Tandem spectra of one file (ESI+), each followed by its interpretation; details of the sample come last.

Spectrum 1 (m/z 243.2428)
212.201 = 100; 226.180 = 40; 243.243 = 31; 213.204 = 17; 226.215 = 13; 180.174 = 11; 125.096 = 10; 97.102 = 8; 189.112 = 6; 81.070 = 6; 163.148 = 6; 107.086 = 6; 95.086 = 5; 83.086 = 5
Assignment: Assigned ions: 212.201 C13H26NO+, 180.174 C12H22N+, 97.102 C7H13+, 81.070 C6H9+. C14H31N2O+; most likely C14H30N2O as [M+H]+. No structure assigned. Confidence 0.98. RT 3.7 min.

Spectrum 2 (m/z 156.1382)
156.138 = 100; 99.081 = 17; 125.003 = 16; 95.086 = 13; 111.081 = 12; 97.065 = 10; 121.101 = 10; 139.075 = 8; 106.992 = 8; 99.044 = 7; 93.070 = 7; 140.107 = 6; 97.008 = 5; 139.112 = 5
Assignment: Main product ions: 121.101 C9H13+, 111.081 C7H11O+, 99.081 C6H11O+, 97.065 C6H9O+, 95.086 C7H11+, 93.070 C7H9+. The ion is C9H18NO+. Confidence 0.94. RT 1.8 min.

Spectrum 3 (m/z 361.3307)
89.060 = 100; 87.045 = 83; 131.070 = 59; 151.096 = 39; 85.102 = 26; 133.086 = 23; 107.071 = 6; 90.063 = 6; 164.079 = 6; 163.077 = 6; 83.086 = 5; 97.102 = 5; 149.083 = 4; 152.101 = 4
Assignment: Fragments: 151.096 C6H15O4+, 131.070 C6H11O3+, 87.045 C4H7O2+. The ion is C21H45O4+. Likely class: Organooxygen compounds. Confidence 0.99. RT 6.2 min.

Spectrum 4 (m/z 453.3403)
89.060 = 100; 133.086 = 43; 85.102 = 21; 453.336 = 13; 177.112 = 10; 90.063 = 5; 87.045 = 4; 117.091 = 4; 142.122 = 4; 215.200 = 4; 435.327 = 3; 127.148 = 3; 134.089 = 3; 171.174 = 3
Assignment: Fragment formulas: 133.086 C6H13O3+, 89.060 C4H9O2+, 85.102 C6H13+. Best ion formula, uncertain: C23H49O8+. Confidence 0.65. RT 5.1 min.

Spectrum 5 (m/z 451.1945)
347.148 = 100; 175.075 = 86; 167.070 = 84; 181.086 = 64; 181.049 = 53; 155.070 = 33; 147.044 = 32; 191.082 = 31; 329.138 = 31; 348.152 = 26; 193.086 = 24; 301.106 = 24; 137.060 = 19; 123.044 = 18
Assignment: Assigned ions: 347.148 C19H23O6+, 181.086 C10H13O3+, 175.075 C11H11O2+, 167.070 C9H11O3+. C23H31O9+; most likely C23H30O9 as [M+H]+. No structure assigned. Confidence 0.93. RT 2.5 min.

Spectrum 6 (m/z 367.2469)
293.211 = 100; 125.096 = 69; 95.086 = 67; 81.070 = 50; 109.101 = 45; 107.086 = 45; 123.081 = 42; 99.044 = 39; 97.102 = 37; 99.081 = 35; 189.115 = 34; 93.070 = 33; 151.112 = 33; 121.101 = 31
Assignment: Fragment formulas: 293.211 C18H29O3+, 109.101 C8H13+, 95.086 C7H11+, 81.070 C6H9+. Best ion formula, uncertain: C21H35O5+. Confidence 0.85. RT 4.9 min.

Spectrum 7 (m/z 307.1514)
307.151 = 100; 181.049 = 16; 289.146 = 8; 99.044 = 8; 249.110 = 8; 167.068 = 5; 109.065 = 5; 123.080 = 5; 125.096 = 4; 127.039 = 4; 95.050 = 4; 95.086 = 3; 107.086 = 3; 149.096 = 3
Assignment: Main product ions: 249.110 C12H18NaO4+, 181.049 C9H9O4+, 167.068 C7H12NaO3+, 127.039 C6H7O3+, 109.065 C7H9O+, 99.044 C5H7O2+. C15H24NaO5+; most likely C15H24O5 as [M+Na]+. No structure assigned. Confidence 0.94. RT 2.5 min.

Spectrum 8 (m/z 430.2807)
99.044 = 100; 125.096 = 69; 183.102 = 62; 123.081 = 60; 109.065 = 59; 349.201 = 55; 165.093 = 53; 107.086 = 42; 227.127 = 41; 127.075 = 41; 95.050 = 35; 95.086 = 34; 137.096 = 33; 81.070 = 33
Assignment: Assigned ions: 183.102 C10H15O3+, 99.044 C5H7O2+. The ion is C22H40NO7+. Confidence 0.98. RT 3.4 min.

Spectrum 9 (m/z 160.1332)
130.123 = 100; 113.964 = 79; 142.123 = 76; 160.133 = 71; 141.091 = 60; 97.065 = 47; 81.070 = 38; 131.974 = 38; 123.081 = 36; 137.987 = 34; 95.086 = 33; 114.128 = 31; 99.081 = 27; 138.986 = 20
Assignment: Fragments: 142.123 C8H16NO+, 130.123 C7H16NO+. The ion is C8H18NO2+. Confidence 0.99. RT 1.3 min.

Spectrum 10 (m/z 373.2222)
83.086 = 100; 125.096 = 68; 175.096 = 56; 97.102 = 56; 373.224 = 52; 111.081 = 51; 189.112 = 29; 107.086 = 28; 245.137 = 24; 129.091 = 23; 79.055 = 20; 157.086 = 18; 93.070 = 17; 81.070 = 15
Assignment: Fragments: 189.112 C9H17O4+, 175.096 C8H15O4+, 111.081 C7H11O+, 107.086 C8H11+, 97.102 C7H13+, 83.086 C6H11+. Best ion formula, uncertain: C19H33O7+. Confidence 0.88. RT 3.6 min.

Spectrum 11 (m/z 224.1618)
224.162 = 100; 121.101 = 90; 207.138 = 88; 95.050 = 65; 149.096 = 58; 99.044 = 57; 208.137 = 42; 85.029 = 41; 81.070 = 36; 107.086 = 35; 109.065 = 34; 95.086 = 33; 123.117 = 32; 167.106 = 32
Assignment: The ion is C11H23NNaO2+. Likely class: Fatty Acyls. Another ion of the same compound would help confirm this. Confidence 0.98. RT 3.6 min.

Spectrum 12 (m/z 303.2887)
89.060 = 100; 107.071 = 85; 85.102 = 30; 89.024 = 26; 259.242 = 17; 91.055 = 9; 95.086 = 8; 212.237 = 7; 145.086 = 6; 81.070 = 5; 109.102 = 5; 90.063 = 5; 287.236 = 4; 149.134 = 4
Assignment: Fragment formulas: 107.071 C4H11O3+, 95.086 C7H11+, 85.102 C6H13+, 81.070 C6H9+. C18H39O3+; most likely C18H38O3 as [M+H]+. No structure assigned. Confidence 0.92. RT 5.8 min.
Chance of each structure for C18H38O3 [M+H]+: 2-(2-tetradecoxyethoxy)ethanol, CCCCCCCCCCCCCCOCCOCCO, p=52%; something else, p=48%

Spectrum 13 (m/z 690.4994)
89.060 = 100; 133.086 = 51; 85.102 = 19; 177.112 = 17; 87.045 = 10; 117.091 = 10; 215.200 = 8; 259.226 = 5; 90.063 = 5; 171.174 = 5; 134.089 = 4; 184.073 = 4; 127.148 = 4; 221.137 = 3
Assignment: C33H72NO13+; most likely C33H68O13 as [M+NH4]+. No structure assigned. Likely class: Organooxygen compounds. Confidence 0.96. RT 5.1 min.
Chance of each structure for C33H68O13 [M+NH4]+: CCCCCCCCCOCCOCCOCCOCCOCCOCCOCCOCCOCCOCCOCCOCCO, p=49%; something else, p=51%

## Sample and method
Listed for the study as a whole: Homo sapiens, environmental samples
Mass spectrometer: Orbitrap (Q-Exactive)
Study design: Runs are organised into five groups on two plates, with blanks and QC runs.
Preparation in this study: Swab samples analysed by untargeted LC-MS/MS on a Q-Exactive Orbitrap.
Sample: material: swab
Accession: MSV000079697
